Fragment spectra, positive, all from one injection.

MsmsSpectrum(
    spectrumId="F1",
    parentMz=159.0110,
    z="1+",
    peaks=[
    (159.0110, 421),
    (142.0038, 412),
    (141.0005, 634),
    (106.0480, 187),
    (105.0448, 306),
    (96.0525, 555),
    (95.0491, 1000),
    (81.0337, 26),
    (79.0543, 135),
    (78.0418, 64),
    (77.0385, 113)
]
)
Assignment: Best structure, with high confidence: Benzenesulfonic acid, O=S(=O)(O)c1ccccc1 (C6H6O3S, [M+H]+). (p = 0.96). Eluted at 746 s. CE 30.
Possible structures for C6H6O3S [M+H]+ (probability): Benzenesulfonic acid, O=S(=O)(O)c1ccccc1: 0.96; something else: 0.04
Peak assignments: 159.0110 = C6H7O3S+ precursor; 141.0005 = C6H5O2S+ (H2O lost); 95.0491 = C6H7O+ (O2S lost); 79.0543 = C6H7+ (*c1ccccc1); 77.0385 = C6H5+ phenyl

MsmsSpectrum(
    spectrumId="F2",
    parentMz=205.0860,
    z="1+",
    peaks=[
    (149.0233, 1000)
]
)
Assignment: The ion is C12H13O3+. (p = 0.99). Eluted at 745 s. CE 30.
Peak assignments: 149.0233 = C8H5O3+ (C4H8 lost)

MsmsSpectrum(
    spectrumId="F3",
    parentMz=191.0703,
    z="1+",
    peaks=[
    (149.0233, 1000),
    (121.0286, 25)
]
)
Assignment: The ion is C11H11O3+. (p = 0.99). Eluted at 747 s. CE 30.
Possible structures for C11H12O4 [M+H-H2O]+ (probability): 2-propoxycarbonylbenzoic acid, CCCOC(=O)c1ccccc1C(=O)O: 0.40; something else: 0.60
Peak assignments: 149.0233 = C8H5O3+ (C3H6 lost)

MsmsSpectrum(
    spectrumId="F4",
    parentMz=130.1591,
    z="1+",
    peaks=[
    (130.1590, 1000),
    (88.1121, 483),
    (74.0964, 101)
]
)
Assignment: The ion is C8H20N+. (p = 1.00). Eluted at 746 s. CE 30.
Peak assignments: 130.1590 = C8H20N+ precursor; 88.1121 = C5H14N+ (C3H6 lost); 74.0964 = C4H12N+ (C4H8 lost)

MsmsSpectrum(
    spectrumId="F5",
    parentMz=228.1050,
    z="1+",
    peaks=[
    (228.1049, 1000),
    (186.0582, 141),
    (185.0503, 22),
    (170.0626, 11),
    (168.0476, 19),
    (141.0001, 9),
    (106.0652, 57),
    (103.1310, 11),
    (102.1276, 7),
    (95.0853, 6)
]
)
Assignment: Formula C11H17NO2S ([M+H]+), rings plus double bonds: 4. No structure assigned. Eluted at 746 s. CE 30.
Peak assignments: 228.1049 = C11H18NO2S+ precursor; 186.0582 = C8H12NO2S+ (C3H6 lost); 185.0503 = C8H11NO2S+•; 170.0626 = C8H12NOS+ (C3H6O lost); 168.0476 = C8H10NOS+ (C3H8O lost); 141.0001 = C6H5O2S+ (C5H13N lost); 106.0652 = C7H8N+; 95.0853 = C7H11+

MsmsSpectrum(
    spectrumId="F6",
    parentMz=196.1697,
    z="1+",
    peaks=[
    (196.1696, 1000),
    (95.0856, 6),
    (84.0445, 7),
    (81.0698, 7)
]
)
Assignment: The ion is C12H22NO+. (p = 1.00). Eluted at 745 s. CE 30.
Peak assignments: 196.1696 = C12H22NO+ precursor; 95.0856 = C7H11+; 84.0445 = C4H6NO+; 81.0698 = C6H9+

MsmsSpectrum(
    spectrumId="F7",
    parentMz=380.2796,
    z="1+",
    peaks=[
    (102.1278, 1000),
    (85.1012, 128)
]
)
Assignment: The ion is C22H38NO4+. (p = 0.93). Eluted at 745 s. CE 30.
Peak assignments: 102.1278 = C6H16N+; 85.1012 = C6H13+

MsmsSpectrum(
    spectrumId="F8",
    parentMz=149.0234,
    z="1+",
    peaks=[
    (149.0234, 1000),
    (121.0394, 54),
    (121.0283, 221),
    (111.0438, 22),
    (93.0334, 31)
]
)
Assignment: The ion is C8H5O3+. (p = 1.00). Eluted at 745 s. CE 30.
Peak assignments: 149.0234 = C8H5O3+ precursor; 121.0283 = C7H5O2+ (CO lost); 93.0334 = C6H5O+ (C2O2 lost)

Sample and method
Source: Homo sapiens
Acquired on: Thermo Q Exactive HF hybrid Orbitrap
Time: 12 days
Mass range: lowmz
Genotype: wild type
Method: reversed phase C18, positive mode
Treatment: fatty acid supplementation
Material: iPSC-derived cardiomyocytes
Study: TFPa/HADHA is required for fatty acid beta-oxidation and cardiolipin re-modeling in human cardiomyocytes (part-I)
